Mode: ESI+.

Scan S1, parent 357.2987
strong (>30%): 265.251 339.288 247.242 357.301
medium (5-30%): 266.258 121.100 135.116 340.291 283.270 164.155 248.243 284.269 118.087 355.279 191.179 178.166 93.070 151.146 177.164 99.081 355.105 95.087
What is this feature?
C21H41O4+; most likely C21H40O4 as [M+H]+. No structure assigned. RT = 7.4 min.
Peak formulas, by exact mass: m/z 357.301 C21H41O4+ (precursor) | m/z 339.288 C21H39O3+ (loss of H2O) | m/z 265.251 C18H33O+ (loss of C3H8O3) | m/z 247.242 C18H31+ | m/z 191.179 C14H23+ | m/z 177.164 C13H21+ | m/z 135.116 C10H15+ | m/z 121.100 C9H13+ | m/z 99.081 C6H11O+ | m/z 95.087 C7H11+ | m/z 93.070 C7H9+

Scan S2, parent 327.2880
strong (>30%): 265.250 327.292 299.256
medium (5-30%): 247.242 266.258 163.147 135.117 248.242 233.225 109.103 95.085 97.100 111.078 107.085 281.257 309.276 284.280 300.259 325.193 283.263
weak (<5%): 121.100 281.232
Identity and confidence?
Ion formula C20H39O3+; adduct and structure open. RT = 7.8 min.
Peak formulas, by exact mass: m/z 327.292 C20H39O3+ (precursor) | m/z 309.276 C20H37O2+ (loss of H2O) | m/z 299.256 C18H35O3+ (loss of C2H4) | m/z 283.263 C18H35O2+ (loss of C2H4O) | m/z 265.250 C18H33O+ (loss of C2H6O2) | m/z 247.242 C18H31+ (loss of C2H8O3) | m/z 233.225 C17H29+ (loss of C3H10O3) | m/z 163.147 C12H19+ | m/z 135.117 C10H15+ | m/z 121.100 C9H13+ | m/z 107.085 C8H11+ | m/z 97.100 C7H13+ | m/z 95.085 C7H11+

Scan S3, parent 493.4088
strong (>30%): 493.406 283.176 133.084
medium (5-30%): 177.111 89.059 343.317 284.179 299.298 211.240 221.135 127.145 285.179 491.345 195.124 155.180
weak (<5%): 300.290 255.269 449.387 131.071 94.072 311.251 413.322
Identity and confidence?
C27H57O7+; most likely C27H56O7 as [M+H]+. No structure assigned. Class: Organooxygen compounds. RT = 7.7 min.
Possible structures for C27H56O7 [M+H]+ (probability): CCCCCCCCCCCCCCCOCCOCCOCCOCCOCCOCCO 45% | CC(C)CCCC(C)CCCC(C)CCOCCOCCOCCOCCOCCOCCO 4% | not listed 51%
Peak formulas, by exact mass: m/z 493.406 C27H57O7+ (precursor) | m/z 449.387 C25H53O6+ (loss of C2H4O) | m/z 413.322 C24H45O5+ (loss of C3H12O2) | m/z 283.176 C12H27O7+ | m/z 255.269 C17H35O+ | m/z 211.240 C15H31+ | m/z 195.124 C8H19O5+ | m/z 155.180 C11H23+ | m/z 131.071 C6H11O3+

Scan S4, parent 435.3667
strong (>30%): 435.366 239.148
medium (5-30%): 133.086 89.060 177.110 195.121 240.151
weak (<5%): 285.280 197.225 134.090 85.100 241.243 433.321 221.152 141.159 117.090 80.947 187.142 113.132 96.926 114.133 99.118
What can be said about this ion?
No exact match. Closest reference: Laureth-5, CCCCCCCCCCCCOCCOCCOCCOCCOCCO ([M+H]+ 407.3367), shifted by +28.0313 (+C2H4). Ion C24H51O6+, neutral C24H50O6. The link is tentative. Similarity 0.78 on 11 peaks. RT = 7.4 min.
Peak formulas, by exact mass: m/z 435.366 C24H51O6+ (precursor) | m/z 239.148 C10H23O6+ | m/z 197.225 C14H29+ | m/z 195.121 C8H19O5+ | m/z 117.090 C6H13O2+ | m/z 113.132 C8H17+ | m/z 99.118 C7H15+ | m/z 85.100 C6H13+

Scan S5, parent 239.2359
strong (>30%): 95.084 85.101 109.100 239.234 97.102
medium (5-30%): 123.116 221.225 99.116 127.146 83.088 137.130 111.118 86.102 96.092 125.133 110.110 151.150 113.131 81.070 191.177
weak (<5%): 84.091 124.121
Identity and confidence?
Ion formula C16H31O+; adduct and structure open. Class: Fatty Acyls. RT = 7.6 min.
Peak formulas, by exact mass: m/z 221.225 C16H29+ (loss of H2O) | m/z 125.133 C9H17+ | m/z 123.116 C9H15+ | m/z 113.131 C8H17+ | m/z 109.100 C8H13+ | m/z 99.116 C7H15+ | m/z 97.102 C7H13+ | m/z 95.084 C7H11+ | m/z 85.101 C6H13+ | m/z 81.070 C6H9+

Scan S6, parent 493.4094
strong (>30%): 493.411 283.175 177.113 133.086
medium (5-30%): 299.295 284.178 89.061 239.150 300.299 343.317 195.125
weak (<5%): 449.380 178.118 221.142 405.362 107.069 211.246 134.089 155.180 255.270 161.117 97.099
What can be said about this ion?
C27H57O7+; most likely C27H56O7 as [M+H]+. No structure assigned. RT = 7.7 min.
Possible structures for C27H56O7 [M+H]+ (probability): CCCCCCCCCCCCCCCOCCOCCOCCOCCOCCOCCO 45% | CC(C)CCCC(C)CCCC(C)CCOCCOCCOCCOCCOCCOCCO 4% | not listed 51%
Peak formulas, by exact mass: m/z 493.411 C27H57O7+ (precursor) | m/z 449.380 C25H53O6+ (loss of C2H4O) | m/z 343.317 C21H43O3+ | m/z 299.295 C19H39O2+ | m/z 283.175 C12H27O7+ | m/z 255.270 C17H35O+ | m/z 239.150 C10H23O6+ | m/z 161.117 C8H17O3+ | m/z 155.180 C11H23+

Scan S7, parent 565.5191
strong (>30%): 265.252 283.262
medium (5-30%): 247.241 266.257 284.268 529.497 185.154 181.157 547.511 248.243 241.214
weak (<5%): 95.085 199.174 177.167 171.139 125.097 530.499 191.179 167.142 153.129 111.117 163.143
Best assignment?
Ion formula C36H69O4+; adduct and structure open. Class: Fatty Acyls. RT = 7.8 min.
Peak formulas, by exact mass: m/z 547.511 C36H67O3+ (loss of H2O) | m/z 529.497 C36H65O2+ (loss of 2 H2O) | m/z 283.262 C18H35O2+ | m/z 265.252 C18H33O+ | m/z 247.241 C18H31+ | m/z 241.214 C15H29O2+ | m/z 185.154 C11H21O2+ | m/z 95.085 C7H11+

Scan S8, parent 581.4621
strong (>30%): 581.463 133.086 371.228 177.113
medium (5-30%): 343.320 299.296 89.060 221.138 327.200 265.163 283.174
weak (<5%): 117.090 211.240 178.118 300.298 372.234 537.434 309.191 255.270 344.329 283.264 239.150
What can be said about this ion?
C31H65O9+; most likely C31H64O9 as [M+H]+. No structure assigned. RT = 7.6 min.
Possible structures for C31H64O9 [M+H]+ (probability): CCCCCCCCCCCCCCCOCCOCCOCCOCCOCCOCCOCCOCCO 28% | not listed 72%
Peak formulas, by exact mass: m/z 581.463 C31H65O9+ (precursor) | m/z 537.434 C29H61O8+ (loss of C2H4O) | m/z 371.228 C16H35O9+ | m/z 343.320 C21H43O3+ | m/z 327.200 C14H31O8+ | m/z 309.191 C14H29O7+ | m/z 299.296 C19H39O2+ | m/z 283.264 C18H35O2+ | m/z 283.174 C12H27O7+ | m/z 265.163 C12H25O6+ | m/z 239.150 C10H23O6+ | m/z 211.240 C15H31+ | m/z 117.090 C6H13O2+

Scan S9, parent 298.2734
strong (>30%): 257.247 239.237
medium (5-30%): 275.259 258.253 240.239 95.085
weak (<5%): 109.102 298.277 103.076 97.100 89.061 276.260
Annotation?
Ion formula C18H36NO2+; adduct and structure open. RT = 7.6 min.
Peak formulas, by exact mass: m/z 298.277 C18H36NO2+ (precursor) | m/z 257.247 C16H33O2+ (loss of C2H3N) | m/z 239.237 C16H31O+ (loss of C2H5NO) | m/z 95.085 C7H11+

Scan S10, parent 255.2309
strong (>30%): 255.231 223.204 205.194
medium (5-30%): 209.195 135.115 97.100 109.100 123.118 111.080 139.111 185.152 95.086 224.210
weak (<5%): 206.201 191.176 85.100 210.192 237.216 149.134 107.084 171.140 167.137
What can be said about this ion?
Ion formula C16H31O2+; adduct and structure open. RT = 7.8 min.
Peak formulas, by exact mass: m/z 255.231 C16H31O2+ (precursor) | m/z 223.204 C15H27O+ (loss of CH4O) | m/z 205.194 C15H25+ (loss of CH6O2) | m/z 185.152 C11H21O2+ (loss of C5H10) | m/z 139.111 C9H15O+ | m/z 111.080 C7H11O+ | m/z 109.100 C8H13+ | m/z 97.100 C7H13+ | m/z 95.086 C7H11+ | m/z 85.100 C6H13+

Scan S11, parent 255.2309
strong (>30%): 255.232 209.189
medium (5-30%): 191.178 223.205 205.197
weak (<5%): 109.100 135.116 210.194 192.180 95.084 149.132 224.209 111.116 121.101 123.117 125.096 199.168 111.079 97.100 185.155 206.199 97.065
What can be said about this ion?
Ion formula C16H31O2+; adduct and structure open. RT = 7.8 min.
Peak formulas, by exact mass: m/z 255.232 C16H31O2+ (precursor) | m/z 223.205 C15H27O+ (loss of CH4O) | m/z 209.189 C14H25O+ (loss of C2H6O) | m/z 199.168 C12H23O2+ (loss of C4H8) | m/z 191.178 C14H23+ (loss of C2H8O2) | m/z 135.116 C10H15+ | m/z 125.096 C8H13O+ | m/z 123.117 C9H15+ | m/z 121.101 C9H13+ | m/z 111.116 C8H15+ | m/z 109.100 C8H13+ | m/z 97.100 C7H13+ | m/z 97.065 C6H9O+

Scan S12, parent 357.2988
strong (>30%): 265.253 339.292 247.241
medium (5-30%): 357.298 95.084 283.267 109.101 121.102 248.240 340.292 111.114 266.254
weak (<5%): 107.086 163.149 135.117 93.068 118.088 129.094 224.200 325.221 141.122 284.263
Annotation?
Tentative: MG 18:1 (C21H40O4, [M+H]+). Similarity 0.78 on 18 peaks. RT = 7.4 min.
Peak formulas, by exact mass: m/z 357.298 C21H41O4+ (precursor) | m/z 339.292 C21H39O3+ (loss of H2O) | m/z 265.253 C18H33O+ (loss of C3H8O3) | m/z 247.241 C18H31+ | m/z 163.149 C12H19+ | m/z 135.117 C10H15+ | m/z 121.102 C9H13+ | m/z 109.101 C8H13+ | m/z 107.086 C8H11+ | m/z 95.084 C7H11+

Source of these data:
Species: Homo sapiens
Acquired on: maXis
Preparation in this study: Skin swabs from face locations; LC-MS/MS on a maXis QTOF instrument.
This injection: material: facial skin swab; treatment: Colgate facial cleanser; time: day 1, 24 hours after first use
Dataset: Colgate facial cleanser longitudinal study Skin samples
